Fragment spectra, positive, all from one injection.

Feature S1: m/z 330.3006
strong (>30%): 294.279 [C19H36NO+]
medium (5-30%): 295.283 149.062 330.300 [C19H40NO3+ precursor] 292.265 264.269 [C18H34N+] 313.291 312.288 [C19H38NO2+] 277.249 262.250 95.051 275.257 [C16H35O3+] 277.213 294.323
Interpretation: Ion formula C19H40NO3+; adduct and structure open. Confidence 0.96. tR 5.3 min.

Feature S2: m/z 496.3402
strong (>30%): 496.343 [C24H51NO7P+ precursor] 184.074 [C5H15NO4P+] 104.108 [C5H14NO+]
medium (5-30%): 478.326 343.896 281.179 199.210 407.245 233.106 478.766 163.015 [C5H8O4P+] 381.268 467.768 251.111
Interpretation: Level 3: LPC 16:0 | C24H50NO7P | [M+H]+. The spectrum gives chain length, not branching or attachment site. tR 6.1 min.

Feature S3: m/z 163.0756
strong (>30%): 163.076 [C10H11O2+ precursor] 105.034 [C7H5O+]
medium (5-30%): 116.103 149.029 106.034 91.053 125.987 106.990
Interpretation: Likely formula C10H10O2 ([M+H]+, ion C10H11O2+). Confidence 0.97. tR 6.2 min.
Candidates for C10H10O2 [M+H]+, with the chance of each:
  Allyl benzoate, C=CCOC(=O)c1ccccc1 0.29
  Benzoylacetone, CC(=O)CC(=O)c1ccccc1 0.17
  6-(furan-2-yl)hex-5-yn-2-one, CC(=O)CCC#Cc1ccco1 0.15
  something else 0.39

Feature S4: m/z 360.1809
strong (>30%): 163.075 [C10H11O2+] 105.032
medium (5-30%): 164.079 105.054 [C4H9O3+] 297.877 350.192 321.690 329.128 315.212 358.322 106.037 97.099 297.243 323.259
Interpretation: Ion formula C20H26NO5+; adduct and structure open. Confidence 0.96. tR 6.2 min.

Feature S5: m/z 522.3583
strong (>30%): 522.355 [C26H53NO7P+ precursor] 184.073 [C5H15NO4P+] 104.107 [C5H14NO+] 339.293 [C24H37N+•] 151.109 135.121 173.117 [C9H17O3+] 115.139 223.093 335.258 304.196 498.490 279.236 367.209
Interpretation: [M+H]+ of LPC 18:1, C26H52NO7P (rule-based lipid annotation). The chain is known only by its carbons and double bonds. tR 6.2 min.

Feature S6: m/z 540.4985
strong (>30%): 522.487 [C33H64NO3+] 250.252 [C17H32N+] 523.491
medium (5-30%): 264.269 [C18H34N+] 238.255 504.476 [C33H62NO2+] 251.258 282.284 505.473 524.495 538.418 537.424 474.466 [C32H60NO+] 522.549
Interpretation: Ion formula C33H66NO4+; adduct and structure open. Confidence 1.00. tR 9.8 min.

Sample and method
Organism or sample type: Homo sapiens
Acquired on: maXis
Method: C18 reverse phase, ESI positive, maXis
Extract: ethanol-water (1:1)
Clinical group: psoriasis
Material: skin swab
Title: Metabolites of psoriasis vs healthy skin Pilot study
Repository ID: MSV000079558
